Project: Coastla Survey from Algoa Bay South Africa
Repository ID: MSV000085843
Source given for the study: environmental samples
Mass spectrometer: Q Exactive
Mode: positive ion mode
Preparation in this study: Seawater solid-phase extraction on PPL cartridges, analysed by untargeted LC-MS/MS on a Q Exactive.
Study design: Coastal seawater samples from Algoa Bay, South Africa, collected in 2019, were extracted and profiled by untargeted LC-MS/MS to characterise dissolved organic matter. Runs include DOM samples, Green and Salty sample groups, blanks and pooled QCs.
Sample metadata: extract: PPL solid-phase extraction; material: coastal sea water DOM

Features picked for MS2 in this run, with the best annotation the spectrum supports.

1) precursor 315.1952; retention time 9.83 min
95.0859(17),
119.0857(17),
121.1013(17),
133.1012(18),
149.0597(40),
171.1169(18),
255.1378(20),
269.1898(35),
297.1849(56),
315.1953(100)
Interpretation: Composition C20H27O3+; not identified further. (p = 1.00).
Fragment ions: 95.0859 = C7H11+ | 119.0857 = C9H11+ | 149.0597 = C9H9O2+ | 171.1169 = C13H15+ | 255.1378 = C17H19O2+ loss of C3H8O | 269.1898 = C19H25O+ loss of CH2O2 | 297.1849 = C20H25O2+ loss of H2O | 315.1953 = C20H27O3+ precursor

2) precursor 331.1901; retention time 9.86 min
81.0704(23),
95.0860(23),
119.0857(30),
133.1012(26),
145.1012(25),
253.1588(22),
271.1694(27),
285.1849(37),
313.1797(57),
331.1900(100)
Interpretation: Composition C20H27O4+; not identified further. (p = 1.00).
Fragment ions: 81.0704 = C6H9+ | 95.0860 = C7H11+ | 119.0857 = C9H11+ | 253.1588 = C18H21O+ loss of C2H6O3 | 271.1694 = C18H23O2+ loss of C2H4O2 | 285.1849 = C19H25O2+ loss of CH2O2 | 313.1797 = C20H25O3+ loss of H2O | 331.1900 = C20H27O4+ precursor

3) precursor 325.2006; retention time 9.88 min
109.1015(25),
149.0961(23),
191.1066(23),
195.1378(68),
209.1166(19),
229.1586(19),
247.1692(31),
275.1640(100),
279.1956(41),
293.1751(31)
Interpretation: Composition C18H29O5+; not identified further. (p = 1.00).
Fragment ions: 109.1015 = C8H13+ | 149.0961 = C10H13O+ | 191.1066 = C12H15O2+ | 195.1378 = C12H19O2+ | 209.1166 = C12H17O3+ | 229.1586 = C16H21O+ loss of C2H8O4 | 247.1692 = C16H23O2+ loss of C2H6O3 | 275.1640 = C17H23O3+ loss of CH6O2 | 279.1956 = C17H27O3+ loss of CH2O2 | 293.1751 = C17H25O4+ loss of CH4O

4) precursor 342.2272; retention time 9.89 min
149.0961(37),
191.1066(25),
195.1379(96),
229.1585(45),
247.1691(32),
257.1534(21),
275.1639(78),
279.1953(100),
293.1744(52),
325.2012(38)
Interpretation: Likely formula C18H28O5 ([M+NH4]+, ion C18H32NO5+). (p = 0.96).
Fragment ions: 149.0961 = C10H13O+ | 195.1379 = C12H19O2+ | 229.1585 = C16H21O+ | 247.1691 = C16H23O2+ loss of C2H9NO3 | 257.1534 = C17H21O2+ loss of CH11NO3 | 275.1639 = C17H23O3+ loss of CH9NO2 | 279.1953 = C17H27O3+ loss of CH5NO2 | 293.1744 = C17H25O4+ loss of CH7NO | 325.2012 = C18H29O5+ loss of NH3

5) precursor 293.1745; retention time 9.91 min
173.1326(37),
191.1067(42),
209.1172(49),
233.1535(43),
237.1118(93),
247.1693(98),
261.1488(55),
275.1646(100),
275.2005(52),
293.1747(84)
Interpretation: Composition C17H25O4+; not identified further. (p = 1.00).
Fragment ions: 173.1326 = C13H17+ | 191.1067 = C12H15O2+ | 209.1172 = C12H17O3+ loss of C5H8O | 233.1535 = C15H21O2+ loss of C2H4O2 | 237.1118 = C13H17O4+ loss of C4H8 | 247.1693 = C16H23O2+ loss of CH2O2 | 261.1488 = C16H21O3+ loss of CH4O | 275.1646 = C17H23O3+ loss of H2O | 293.1747 = C17H25O4+ precursor

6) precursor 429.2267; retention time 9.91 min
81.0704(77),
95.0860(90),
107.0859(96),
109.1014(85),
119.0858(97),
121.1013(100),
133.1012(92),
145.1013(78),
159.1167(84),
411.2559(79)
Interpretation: Unknown.

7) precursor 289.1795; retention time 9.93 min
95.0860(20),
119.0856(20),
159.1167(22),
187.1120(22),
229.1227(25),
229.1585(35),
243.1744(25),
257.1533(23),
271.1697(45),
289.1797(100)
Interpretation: Composition C18H25O3+; not identified further. (p = 1.00).
Fragment ions: 95.0860 = C7H11+ | 119.0856 = C9H11+ | 159.1167 = C12H15+ | 187.1120 = C13H15O+ | 229.1227 = C15H17O2+ loss of C3H8O | 229.1585 = C16H21O+ loss of C2H4O2 | 243.1744 = C17H23O+ loss of CH2O2 | 257.1533 = C17H21O2+ loss of CH4O | 271.1697 = C18H23O2+ loss of H2O | 289.1797 = C18H25O3+ precursor

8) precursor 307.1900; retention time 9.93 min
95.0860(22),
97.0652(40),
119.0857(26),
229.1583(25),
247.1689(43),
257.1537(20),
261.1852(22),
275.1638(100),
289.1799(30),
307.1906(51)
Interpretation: Composition C18H27O4+; not identified further. (p = 1.00).
Fragment ions: 95.0860 = C7H11+ | 97.0652 = C6H9O+ | 119.0857 = C9H11+ | 229.1583 = C16H21O+ loss of C2H6O3 | 247.1689 = C16H23O2+ loss of C2H4O2 | 257.1537 = C17H21O2+ loss of CH6O2 | 261.1852 = C17H25O2+ loss of CH2O2 | 275.1638 = C17H23O3+ loss of CH4O | 289.1799 = C18H25O3+ loss of H2O | 307.1906 = C18H27O4+ precursor

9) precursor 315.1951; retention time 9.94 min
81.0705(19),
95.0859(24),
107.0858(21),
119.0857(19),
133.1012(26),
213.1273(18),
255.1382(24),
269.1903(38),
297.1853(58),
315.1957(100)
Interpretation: Composition C20H27O3+; not identified further. (p = 0.99).
Fragment ions: 81.0705 = C6H9+ | 95.0859 = C7H11+ | 107.0858 = C8H11+ | 119.0857 = C9H11+ | 213.1273 = C15H17O+ | 255.1382 = C17H19O2+ loss of C3H8O | 269.1903 = C19H25O+ loss of CH2O2 | 297.1853 = C20H25O2+ loss of H2O | 315.1957 = C20H27O3+ precursor

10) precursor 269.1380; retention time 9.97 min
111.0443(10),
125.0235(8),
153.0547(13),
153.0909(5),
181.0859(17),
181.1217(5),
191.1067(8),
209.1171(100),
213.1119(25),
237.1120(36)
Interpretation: Composition C14H21O5+; not identified further. (p = 1.00).
Fragment ions: 111.0443 = C6H7O2+ | 125.0235 = C6H5O3+ | 153.0547 = C8H9O3+ | 153.0909 = C9H13O2+ | 181.0859 = C10H13O3+ loss of C4H8O2 | 181.1217 = C11H17O2+ loss of C3H4O3 | 191.1067 = C12H15O2+ loss of C2H6O3 | 209.1171 = C12H17O3+ loss of C2H4O2 | 213.1119 = C11H17O4+ loss of C3H4O | 237.1120 = C13H17O4+ loss of CH4O

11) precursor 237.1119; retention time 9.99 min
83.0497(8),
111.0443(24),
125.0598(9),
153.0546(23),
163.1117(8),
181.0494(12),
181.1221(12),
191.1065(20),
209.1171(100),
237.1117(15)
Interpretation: Composition C13H17O4+; not identified further. (p = 0.99).
Fragment ions: 83.0497 = C5H7O+ | 111.0443 = C6H7O2+ | 125.0598 = C7H9O2+ | 153.0546 = C8H9O3+ loss of C5H8O | 163.1117 = C11H15O+ loss of C2H2O3 | 181.0494 = C9H9O4+ loss of C4H8 | 181.1221 = C11H17O2+ loss of C2O2 | 191.1065 = C12H15O2+ loss of CH2O2 | 209.1171 = C12H17O3+ loss of CO | 237.1117 = C13H17O4+ precursor

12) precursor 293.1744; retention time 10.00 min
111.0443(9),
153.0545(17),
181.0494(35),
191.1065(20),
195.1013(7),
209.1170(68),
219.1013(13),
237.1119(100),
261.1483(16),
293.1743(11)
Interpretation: Composition C17H25O4+; not identified further. (p = 0.99).
Fragment ions: 111.0443 = C6H7O2+ | 153.0545 = C8H9O3+ | 181.0494 = C9H9O4+ | 191.1065 = C12H15O2+ | 195.1013 = C11H15O3+ loss of C6H10O | 209.1170 = C12H17O3+ loss of C5H8O | 219.1013 = C13H15O3+ loss of C4H10O | 237.1119 = C13H17O4+ loss of C4H8 | 261.1483 = C16H21O3+ loss of CH4O | 293.1743 = C17H25O4+ precursor

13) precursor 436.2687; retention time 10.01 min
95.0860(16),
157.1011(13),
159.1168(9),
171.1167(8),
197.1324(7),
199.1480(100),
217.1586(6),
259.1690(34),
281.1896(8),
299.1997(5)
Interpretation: Likely formula C24H34O6 ([M+NH4]+, ion C24H38NO6+). Likely class: Prenol lipids. (p = 1.00).
Fragment ions: 95.0860 = C7H11+ | 157.1011 = C12H13+ | 159.1168 = C12H15+ | 171.1167 = C13H15+ | 197.1324 = C15H17+ | 199.1480 = C15H19+ | 217.1586 = C15H21O+ | 259.1690 = C17H23O2+ | 299.1997 = C20H27O2+

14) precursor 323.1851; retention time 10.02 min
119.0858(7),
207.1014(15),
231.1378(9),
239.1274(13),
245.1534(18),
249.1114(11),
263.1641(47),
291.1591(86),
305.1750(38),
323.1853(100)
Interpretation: Composition C18H27O5+; not identified further. (p = 1.00).
Fragment ions: 119.0858 = C9H11+ | 207.1014 = C12H15O3+ | 231.1378 = C15H19O2+ loss of C3H8O3 | 239.1274 = C13H19O4+ loss of C5H8O | 245.1534 = C16H21O2+ loss of C2H6O3 | 249.1114 = C14H17O4+ loss of C4H10O | 263.1641 = C16H23O3+ loss of C2H4O2 | 291.1591 = C17H23O4+ loss of CH4O | 305.1750 = C18H25O4+ loss of H2O | 323.1853 = C18H27O5+ precursor

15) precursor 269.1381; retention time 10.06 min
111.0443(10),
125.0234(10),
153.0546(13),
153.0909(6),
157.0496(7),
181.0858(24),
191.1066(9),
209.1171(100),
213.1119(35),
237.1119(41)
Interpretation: Composition C14H21O5+; not identified further. (p = 1.00).
Fragment ions: 111.0443 = C6H7O2+ | 125.0234 = C6H5O3+ | 153.0546 = C8H9O3+ | 153.0909 = C9H13O2+ | 157.0496 = C7H9O4+ | 181.0858 = C10H13O3+ loss of C4H8O2 | 191.1066 = C12H15O2+ loss of C2H6O3 | 209.1171 = C12H17O3+ loss of C2H4O2 | 213.1119 = C11H17O4+ loss of C3H4O | 237.1119 = C13H17O4+ loss of CH4O

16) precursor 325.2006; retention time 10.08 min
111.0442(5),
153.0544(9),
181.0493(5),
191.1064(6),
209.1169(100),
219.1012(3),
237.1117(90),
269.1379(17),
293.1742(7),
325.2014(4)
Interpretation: Best ion formula, uncertain: C18H29O5+. (p = 0.84).
Fragment ions: 111.0442 = C6H7O2+ | 153.0544 = C8H9O3+ | 181.0493 = C9H9O4+ | 191.1064 = C12H15O2+ | 209.1169 = C12H17O3+ | 237.1117 = C13H17O4+ loss of C5H12O | 269.1379 = C14H21O5+ loss of C4H8 | 293.1742 = C17H25O4+ loss of CH4O | 325.2014 = C18H29O5+ precursor

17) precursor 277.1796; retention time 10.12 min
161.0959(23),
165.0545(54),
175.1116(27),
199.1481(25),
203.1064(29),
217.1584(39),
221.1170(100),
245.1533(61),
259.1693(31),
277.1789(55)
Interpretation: Composition C17H25O3+; not identified further. (p = 1.00).
Fragment ions: 165.0545 = C9H9O3+ | 175.1116 = C12H15O+ | 199.1481 = C15H19+ loss of C2H6O3 | 203.1064 = C13H15O2+ loss of C4H10O | 217.1584 = C15H21O+ loss of C2H4O2 | 221.1170 = C13H17O3+ loss of C4H8 | 245.1533 = C16H21O2+ loss of CH4O | 259.1693 = C17H23O2+ loss of H2O | 277.1789 = C17H25O3+ precursor

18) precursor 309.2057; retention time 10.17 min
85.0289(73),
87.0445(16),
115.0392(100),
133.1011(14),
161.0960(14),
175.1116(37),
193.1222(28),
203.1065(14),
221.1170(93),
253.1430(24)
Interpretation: Likely formula C18H28O4 ([M+H]+, ion C18H29O4+). (p = 0.82).
Fragment ions: 85.0289 = C4H5O2+ | 87.0445 = C4H7O2+ | 115.0392 = C5H7O3+ | 175.1116 = C12H15O+ | 193.1222 = C12H17O2+ | 221.1170 = C13H17O3+ loss of C5H12O | 253.1430 = C14H21O4+ loss of C4H8

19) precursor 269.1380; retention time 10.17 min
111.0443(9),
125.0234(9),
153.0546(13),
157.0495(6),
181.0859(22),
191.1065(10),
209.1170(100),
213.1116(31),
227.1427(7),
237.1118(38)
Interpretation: Composition C14H21O5+; not identified further. (p = 1.00).
Fragment ions: 111.0443 = C6H7O2+ | 125.0234 = C6H5O3+ | 153.0546 = C8H9O3+ | 157.0495 = C7H9O4+ | 181.0859 = C10H13O3+ loss of C4H8O2 | 191.1065 = C12H15O2+ loss of C2H6O3 | 209.1170 = C12H17O3+ loss of C2H4O2 | 213.1116 = C11H17O4+ loss of C3H4O | 237.1118 = C13H17O4+ loss of CH4O

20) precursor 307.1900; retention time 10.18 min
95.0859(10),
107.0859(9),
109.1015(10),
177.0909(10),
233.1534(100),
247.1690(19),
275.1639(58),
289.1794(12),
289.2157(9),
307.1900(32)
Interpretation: Composition C18H27O4+; not identified further. (p = 1.00).
Fragment ions: 95.0859 = C7H11+ | 107.0859 = C8H11+ | 109.1015 = C8H13+ | 177.0909 = C11H13O2+ | 233.1534 = C15H21O2+ loss of C3H6O2 | 247.1690 = C16H23O2+ loss of C2H4O2 | 275.1639 = C17H23O3+ loss of CH4O | 289.1794 = C18H25O3+ loss of H2O | 307.1900 = C18H27O4+ precursor

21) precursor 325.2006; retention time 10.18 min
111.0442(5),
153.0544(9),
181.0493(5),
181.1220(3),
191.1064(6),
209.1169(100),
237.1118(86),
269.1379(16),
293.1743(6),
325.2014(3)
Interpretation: Best ion formula, uncertain: C18H29O5+. (p = 0.84).
Fragment ions: 111.0442 = C6H7O2+ | 153.0544 = C8H9O3+ | 181.0493 = C9H9O4+ | 191.1064 = C12H15O2+ | 209.1169 = C12H17O3+ | 237.1118 = C13H17O4+ loss of C5H12O | 269.1379 = C14H21O5+ loss of C4H8 | 293.1743 = C17H25O4+ loss of CH4O | 325.2014 = C18H29O5+ precursor

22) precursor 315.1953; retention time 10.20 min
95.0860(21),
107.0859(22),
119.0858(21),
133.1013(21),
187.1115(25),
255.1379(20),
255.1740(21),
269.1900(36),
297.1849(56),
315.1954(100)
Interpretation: Composition C20H27O3+; not identified further. (p = 1.00).
Fragment ions: 95.0860 = C7H11+ | 107.0859 = C8H11+ | 119.0858 = C9H11+ | 187.1115 = C13H15O+ | 255.1379 = C17H19O2+ loss of C3H8O | 255.1740 = C18H23O+ loss of C2H4O2 | 269.1900 = C19H25O+ loss of CH2O2 | 297.1849 = C20H25O2+ loss of H2O | 315.1954 = C20H27O3+ precursor

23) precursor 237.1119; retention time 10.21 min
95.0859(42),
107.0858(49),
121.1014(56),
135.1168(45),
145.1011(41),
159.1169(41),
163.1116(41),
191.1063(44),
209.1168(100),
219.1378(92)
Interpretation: Composition C13H17O4+; not identified further. (p = 1.00).
Fragment ions: 95.0859 = C7H11+ | 107.0858 = C8H11+ | 135.1168 = C10H15+ | 159.1169 = C12H15+ loss of CH2O4 | 163.1116 = C11H15O+ loss of C2H2O3 | 191.1063 = C12H15O2+ loss of CH2O2 | 209.1168 = C12H17O3+ loss of CO

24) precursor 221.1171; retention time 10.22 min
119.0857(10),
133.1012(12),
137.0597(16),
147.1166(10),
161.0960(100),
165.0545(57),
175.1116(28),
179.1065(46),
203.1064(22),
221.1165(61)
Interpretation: Composition C13H17O3+; not identified further. (p = 1.00).
Fragment ions: 119.0857 = C9H11+ | 137.0597 = C8H9O2+ loss of C5H8O | 147.1166 = C11H15+ loss of C2H2O3 | 165.0545 = C9H9O3+ loss of C4H8 | 175.1116 = C12H15O+ loss of CH2O2 | 179.1065 = C11H15O2+ loss of C2H2O | 203.1064 = C13H15O2+ loss of H2O | 221.1165 = C13H17O3+ precursor

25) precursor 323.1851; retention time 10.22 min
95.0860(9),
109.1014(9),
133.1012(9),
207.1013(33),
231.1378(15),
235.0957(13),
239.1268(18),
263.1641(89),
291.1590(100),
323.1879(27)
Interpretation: Likely formula C18H26O5 ([M+H]+, ion C18H27O5+). (p = 0.91).
Fragment ions: 95.0860 = C7H11+ | 109.1014 = C8H13+ | 207.1013 = C12H15O3+ | 231.1378 = C15H19O2+ loss of C3H8O3 | 235.0957 = C13H15O4+ loss of C5H12O | 263.1641 = C16H23O3+ loss of C2H4O2 | 291.1590 = C17H23O4+ loss of CH4O | 323.1879 = C18H27O5+ precursor

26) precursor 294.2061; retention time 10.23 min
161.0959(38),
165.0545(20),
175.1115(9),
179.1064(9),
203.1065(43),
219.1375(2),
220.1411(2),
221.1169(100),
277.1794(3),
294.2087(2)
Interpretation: Composition C17H28NO3+; not identified further. Likely class: Benzene and substituted derivatives. (p = 1.00).
Fragment ions: 165.0545 = C9H9O3+ | 175.1115 = C12H15O+ | 179.1064 = C11H15O2+ | 221.1169 = C13H17O3+ loss of C4H11N | 294.2087 = C17H28NO3+ precursor

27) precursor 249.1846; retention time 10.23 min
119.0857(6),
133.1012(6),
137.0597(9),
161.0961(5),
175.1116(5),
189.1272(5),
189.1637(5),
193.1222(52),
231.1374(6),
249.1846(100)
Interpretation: Composition C16H25O2+; not identified further. (p = 0.99).
Fragment ions: 119.0857 = C9H11+ | 137.0597 = C8H9O2+ | 175.1116 = C12H15O+ loss of C4H10O | 189.1272 = C13H17O+ loss of C3H8O | 189.1637 = C14H21+ loss of C2H4O2 | 193.1222 = C12H17O2+ loss of C4H8 | 249.1846 = C16H25O2+ precursor

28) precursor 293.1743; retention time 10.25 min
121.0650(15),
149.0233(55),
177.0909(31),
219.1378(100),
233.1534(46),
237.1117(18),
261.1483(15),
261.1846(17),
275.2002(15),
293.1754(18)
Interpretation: Likely formula C17H24O4 ([M+H]+, ion C17H25O4+). (p = 0.81).
Fragment ions: 121.0650 = C8H9O+ | 149.0233 = C8H5O3+ | 177.0909 = C11H13O2+ | 219.1378 = C14H19O2+ loss of C3H6O2 | 233.1534 = C15H21O2+ loss of C2H4O2 | 237.1117 = C13H17O4+ loss of C4H8 | 261.1483 = C16H21O3+ loss of CH4O | 293.1754 = C17H25O4+ precursor

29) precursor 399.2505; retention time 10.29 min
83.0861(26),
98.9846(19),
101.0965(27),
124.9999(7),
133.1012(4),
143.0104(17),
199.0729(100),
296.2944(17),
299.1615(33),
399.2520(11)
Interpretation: C18H39O7P, [M+H]+: Tri(butoxyethyl)phosphate or an isomer (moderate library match). CCCCOCCOP(=O)(OCCOCCCC)OCCOCCCC. (Organic acids and derivatives / Organic phosphoric acids and derivatives).
Fragment ions: 83.0861 = C6H11+ | 98.9846 = H4O4P+ | 101.0965 = C6H13O+ | 124.9999 = C2H6O4P+ | 143.0104 = C2H8O5P+ | 199.0729 = C6H16O5P+ | 299.1615 = C12H28O6P+ | 399.2520 = C18H40O7P+ precursor

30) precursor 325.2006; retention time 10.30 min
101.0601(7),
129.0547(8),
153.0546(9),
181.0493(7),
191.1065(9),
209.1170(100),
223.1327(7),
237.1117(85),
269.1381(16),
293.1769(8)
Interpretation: Best ion formula, uncertain: C18H29O5+. (p = 0.76).
Fragment ions: 101.0601 = C5H9O2+ | 129.0547 = C6H9O3+ | 153.0546 = C8H9O3+ | 181.0493 = C9H9O4+ | 191.1065 = C12H15O2+ | 209.1170 = C12H17O3+ | 223.1327 = C13H19O3+ | 237.1117 = C13H17O4+ loss of C5H12O | 269.1381 = C14H21O5+ loss of C4H8

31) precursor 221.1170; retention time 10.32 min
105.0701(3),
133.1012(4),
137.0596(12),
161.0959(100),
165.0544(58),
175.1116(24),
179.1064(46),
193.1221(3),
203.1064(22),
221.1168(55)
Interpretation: Composition C13H17O3+; not identified further. (p = 1.00).
Fragment ions: 137.0596 = C8H9O2+ loss of C5H8O | 165.0544 = C9H9O3+ loss of C4H8 | 175.1116 = C12H15O+ loss of CH2O2 | 179.1064 = C11H15O2+ loss of C2H2O | 203.1064 = C13H15O2+ loss of H2O | 221.1168 = C13H17O3+ precursor

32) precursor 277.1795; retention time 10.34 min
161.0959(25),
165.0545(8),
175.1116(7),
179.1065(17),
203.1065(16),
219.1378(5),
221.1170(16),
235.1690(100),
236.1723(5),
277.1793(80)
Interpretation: Composition C17H25O3+; not identified further. (p = 1.00).
Fragment ions: 165.0545 = C9H9O3+ | 175.1116 = C12H15O+ | 179.1065 = C11H15O2+ loss of C6H10O | 203.1065 = C13H15O2+ loss of C4H10O | 219.1378 = C14H19O2+ loss of C3H6O | 221.1170 = C13H17O3+ loss of C4H8 | 235.1690 = C15H23O2+ loss of C2H2O | 277.1793 = C17H25O3+ precursor

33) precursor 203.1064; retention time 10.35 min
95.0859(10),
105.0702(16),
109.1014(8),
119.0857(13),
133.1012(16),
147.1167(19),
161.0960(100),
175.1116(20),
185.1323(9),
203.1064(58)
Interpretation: Composition C13H15O2+; not identified further. (p = 1.00).
Fragment ions: 95.0859 = C7H11+ | 105.0702 = C8H9+ loss of C5H6O2 | 119.0857 = C9H11+ loss of C4H4O2 | 147.1167 = C11H15+ loss of C2O2 | 175.1116 = C12H15O+ loss of CO | 203.1064 = C13H15O2+ precursor

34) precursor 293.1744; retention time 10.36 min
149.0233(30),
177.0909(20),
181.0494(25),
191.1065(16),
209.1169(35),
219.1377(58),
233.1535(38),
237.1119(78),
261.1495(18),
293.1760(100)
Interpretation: Composition C17H25O4+; not identified further. (p = 0.99).
Fragment ions: 149.0233 = C8H5O3+ | 177.0909 = C11H13O2+ | 181.0494 = C9H9O4+ | 191.1065 = C12H15O2+ | 209.1169 = C12H17O3+ loss of C5H8O | 219.1377 = C14H19O2+ loss of C3H6O2 | 233.1535 = C15H21O2+ loss of C2H4O2 | 237.1119 = C13H17O4+ loss of C4H8 | 261.1495 = C16H21O3+ loss of CH4O | 293.1760 = C17H25O4+ precursor

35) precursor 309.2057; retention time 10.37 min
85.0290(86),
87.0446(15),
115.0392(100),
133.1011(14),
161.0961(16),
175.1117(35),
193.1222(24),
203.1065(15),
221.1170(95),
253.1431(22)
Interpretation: Likely formula C18H28O4 ([M+H]+, ion C18H29O4+). (p = 0.87).
Fragment ions: 85.0290 = C4H5O2+ | 87.0446 = C4H7O2+ | 115.0392 = C5H7O3+ | 175.1117 = C12H15O+ | 193.1222 = C12H17O2+ | 221.1170 = C13H17O3+ loss of C5H12O | 253.1431 = C14H21O4+ loss of C4H8

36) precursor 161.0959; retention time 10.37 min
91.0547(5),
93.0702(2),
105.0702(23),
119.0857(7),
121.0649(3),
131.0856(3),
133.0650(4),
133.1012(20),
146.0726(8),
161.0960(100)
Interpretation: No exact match. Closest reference: 4-Phenyl-3-buten-2-one, CC(=O)C=Cc1ccccc1 ([M+H]+ 147.0804), shifted by +14.0157 (+CH2). That gives C11H12O ([M+H]+). Most simply one more CH2 (methylated form or homolog), position undetermined. The link is tentative. May be an in-source fragment of 31.
Fragment ions: 91.0547 = C7H7+ loss of C4H6O | 93.0702 = C7H9+ loss of C4H4O | 105.0702 = C8H9+ loss of C3H4O | 119.0857 = C9H11+ loss of C2H2O | 121.0649 = C8H9O+ loss of C3H4 | 131.0856 = C10H11+ loss of CH2O | 146.0726 = C10H10O+•

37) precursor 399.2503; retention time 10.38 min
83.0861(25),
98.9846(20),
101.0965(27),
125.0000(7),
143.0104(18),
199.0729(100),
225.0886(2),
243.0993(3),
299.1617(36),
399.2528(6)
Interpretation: Tri(butoxyethyl)phosphate, C18H39O7P, [M+H]+, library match (level 2). SMILES CCCCOCCOP(=O)(OCCOCCCC)OCCOCCCC No standard was run, so an isomer is possible. Compound class: Organic acids and derivatives > Organic phosphoric acids and derivatives.
Fragment ions: 83.0861 = C6H11+ | 98.9846 = H4O4P+ | 101.0965 = C6H13O+ | 125.0000 = C2H6O4P+ | 143.0104 = C2H8O5P+ | 199.0729 = C6H16O5P+ | 225.0886 = C8H18O5P+ | 243.0993 = C8H20O6P+ | 299.1617 = C12H28O6P+ | 399.2528 = C18H40O7P+ precursor

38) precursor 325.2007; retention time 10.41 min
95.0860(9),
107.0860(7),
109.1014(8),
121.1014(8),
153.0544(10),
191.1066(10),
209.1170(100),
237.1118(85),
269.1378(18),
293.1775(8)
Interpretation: Best ion formula, uncertain: C18H29O5+. (p = 0.75).
Fragment ions: 95.0860 = C7H11+ | 107.0860 = C8H11+ | 109.1014 = C8H13+ | 153.0544 = C8H9O3+ | 191.1066 = C12H15O2+ | 209.1170 = C12H17O3+ | 237.1118 = C13H17O4+ loss of C5H12O | 269.1378 = C14H21O5+ loss of C4H8
